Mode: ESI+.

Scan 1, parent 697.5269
514.4573 999
638.4462 759 C34H66NNaO6P+ (loss of C3H9N)
146.9767 546
515.4576 422
311.2897 373
639.4512 274
697.5195 185 C37H75N2NaO6P+ (precursor)
640.4586 184
226.9477 167
158.9635 134
639.4034 124
474.4464 123
312.2944 119
516.4928 105
134.9980 86
200.9552 81
492.4769 72
270.9754 67
184.0807 61
413.3103 61
206.0565 57
438.7378 54
Result: C37H75N2NaO6P+; most likely C37H75N2O6P as [M+Na]+. No structure assigned. RT 537 s.

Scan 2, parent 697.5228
514.4531 999
638.4493 983 C34H66NNaO6P+ (loss of C3H9N)
697.5206 649 C37H75N2NaO6P+ (precursor)
639.4449 356 C33H65N2NaO6P+ (loss of C4H10)
515.4648 300
226.9508 291
146.9785 280
640.4651 229 C34H68NNaO6P+ (loss of C3H7N)
516.4725 144
158.9668 124
652.2449 90
650.2302 90
640.4255 88
218.9228 86
420.8655 81
282.8903 56
641.4899 55
216.9190 54
650.1645 54
158.9441 50 C2HNaO5P+
560.2668 50
514.3181 49
Result: C37H75N2NaO6P+; most likely C37H75N2O6P as [M+Na]+. No structure assigned. RT 737 s.

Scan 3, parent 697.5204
514.4562 999
638.4530 568 C34H66NNaO6P+ (loss of C3H9N)
515.4659 375
146.9799 324
639.4481 324 C33H65N2NaO6P+ (loss of C4H10)
226.9484 226
697.5190 180 C37H75N2NaO6P+ (precursor)
516.4608 149
640.4565 107
514.3586 97 C26H54NNaO5P+ (loss of C11H21NO)
560.2624 91
158.9514 74
638.3523 66
146.9578 58 C2N2O4P+
362.9268 51
516.3649 50
517.4644 50
561.2527 50
474.4596 49 C30H61NNaO+
218.9114 47
216.9359 44
618.3102 44
Result: C37H75N2NaO6P+; most likely C37H75N2O6P as [M+Na]+. No structure assigned. RT 737 s.

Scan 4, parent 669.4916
486.4271 999
610.4202 477 C32H62NNaO6P+ (loss of C3H9N)
487.4305 336
184.0706 322
146.9778 315
611.4191 204 C31H61N2NaO6P+ (loss of C4H10)
669.4923 158 C35H71N2NaO6P+ (precursor)
488.4366 72
446.4320 45
612.4197 41
464.4475 34
Result: C35H71N2NaO6P+; most likely C35H71N2O6P as [M+Na]+. No structure assigned. Class: Sphingolipids. RT 439 s.

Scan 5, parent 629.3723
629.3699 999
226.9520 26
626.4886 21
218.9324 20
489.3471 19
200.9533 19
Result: Not annotated. RT 553 s.

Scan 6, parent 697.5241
514.4576 999
638.4510 596 C34H66NNaO6P+ (loss of C3H9N)
515.4603 362
146.9776 304
184.0686 236
639.4533 232
697.5206 165 C37H75N2NaO6P+ (precursor)
516.4704 152
640.4665 132 C34H68NNaO6P+ (loss of C3H7N)
517.4781 44
474.4694 39
492.4780 36
638.3281 32
Result: C37H75N2NaO6P+; most likely C37H75N2O6P as [M+Na]+. No structure assigned. Class: Sphingolipids. RT 505 s.

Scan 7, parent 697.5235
514.4585 999
184.0701 676
638.4463 475 C34H66NNaO6P+ (loss of C3H9N)
146.9773 285
515.4586 259
697.5300 170 C37H75N2NaO6P+ (precursor)
185.0740 141
639.4445 132 C33H65N2NaO6P+ (loss of C4H10)
516.4647 119
512.4407 77
474.4659 55
513.4484 42
636.4285 41
186.0763 39
512.3879 31
Result: C37H75N2NaO6P+; most likely C37H75N2O6P as [M+Na]+. No structure assigned. RT 471 s.

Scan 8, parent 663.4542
495.2637 999 C30H40O4P+ (loss of C12H24)
551.3271 484 C34H48O4P+ (loss of C8H16)
496.2673 317
439.1988 302
552.3345 179
607.3903 174 C38H56O4P+ (loss of C4H8)
440.2063 116
383.1411 83 C22H24O4P+
608.3967 79
663.4556 54 C42H64O4P+ (precursor)
553.3325 40
497.2708 40
Result: [M+H]+, C42H63O4P, CC(C)(C)c1ccc(OP(=O)(Oc2ccc(C(C)(C)C)cc2C(C)(C)C)Oc2ccc(C(C)(C)C)cc2C(C)(C)C)c(C(C)(C)C)c1, Tris(2,4-di-tert-butylphenyl)phosphate [level 2]. Class: Organic acids and derivatives / Organic phosphoric acids and derivatives. RT 584 s.

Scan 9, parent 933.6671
413.3033 999 C27H41O3+
395.2927 935 C27H39O2+
431.3134 384 C27H43O4+
271.2039 349 C19H27O+
255.2076 302
414.3067 273
396.2947 269
283.2406 255 C21H31+
411.2874 230 C27H39O3+
253.1932 202 C19H25+
301.2512 163 C21H33O+
432.3167 134
429.2967 120 C27H41O4+
449.3251 116 C27H45O5+
273.2197 109 C19H29O+
412.2926 101
467.3335 76
272.2066 69
430.3026 64
256.2127 64
393.2757 56 C27H37O2+
284.2446 56
Result: Composition C54H93O12+; not identified further. Class: Steroids and steroid derivatives. RT 303 s.
Ranked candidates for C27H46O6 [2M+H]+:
- CC(CCC(O)C(C)C1C(O)CC2C3C(O)CC4CC(O)CCC4(C)C3CCC21C)C(=O)O: 0.28
- CC(CCC(O)C(C)C1CC(O)C2C3C(O)CC4CC(O)CCC4(C)C3CCC12C)C(=O)O: 0.08
- CC(CCC(O)C(C)C1CCC2C3C(O)CC4CC(O)CCC4(C)C3CC(O)C12C)C(=O)O: 0.07
- none of these: 0.57

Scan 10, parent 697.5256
514.4571 999
638.4500 616 C34H66NNaO6P+ (loss of C3H9N)
515.4590 357
146.9783 251
639.4529 251
697.5246 235 C37H75N2NaO6P+ (precursor)
184.0715 202
516.4563 77
474.4687 56 C32H60NO+
640.4570 51
638.3329 44
492.4741 41
Result: C37H75N2NaO6P+; most likely C37H75N2O6P as [M+Na]+. No structure assigned. Class: Sphingolipids. RT 473 s.

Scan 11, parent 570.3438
262.1090 999
253.1924 609 C19H25+
147.9987 351
271.2020 327
516.3107 302
504.3117 264 C29H46NO4S+ (loss of CH6O3)
502.3005 248 C29H44NO4S+ (loss of CH8O3)
126.0166 243
255.2072 239
526.2928 230
109.0950 215
159.1132 212
250.1095 164 C10H20NO4S+
251.1751 161
379.2957 161 C27H39O+ (loss of C3H13NO6S)
391.2965 150 C28H39O+ (loss of C2H13NO6S)
263.1138 148
248.0931 147
254.1987 145
213.1612 144
517.3114 140
145.0974 140
Result: Composition C30H52NO7S+; not identified further. This ion alone may not settle the call. RT 282 s.

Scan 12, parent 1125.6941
492.4776 999 C32H62NO2+
264.2668 812 C18H34N+
493.4778 546 C36H61+
274.0930 362 C11H16NO7+
654.5261 271 C38H72NO7+
474.4648 224 C32H60NO+
292.1037 204 C11H18NO8+
265.2632 157 C17H33N2+
282.2776 154 C18H36NO+
697.5276 150 C40H73O9+
711.5432 101 C41H75O9+
475.4779 90
494.4793 79
275.0965 74
476.4726 72
698.5374 72 C36H76NO11+
638.4434 70 C32H64NO11+
816.5890 68
654.4727 64 C33H68NO11+
655.5240 63
639.4435 60
474.4138 58 C27H56NO5+
Result: C55H101N2O21+; most likely C55H100N2O21 as [M+H]+. No structure assigned. Class: Sphingolipids. RT 509 s.
Ranked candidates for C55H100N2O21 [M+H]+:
- GM3 d18:1/14:0, CCCCCCCCCCCCCC=CC(O)C(COC1OC(CO)C(OC2OC(CO)C(O)C(OC3(C(=O)O)CC(O)C(NC(C)=O)C(C(O)C(O)CO)O3)C2O)C(O)C1O)NC(=O)CCCCCCCCCCCCC: 0.52
- none of these: 0.48

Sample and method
Source given for the study: animalia
MS platform: maXis
Preparation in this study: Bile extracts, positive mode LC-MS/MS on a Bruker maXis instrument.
Method: positive mode LC-MS/MS, maXis
Material: bile
Dataset: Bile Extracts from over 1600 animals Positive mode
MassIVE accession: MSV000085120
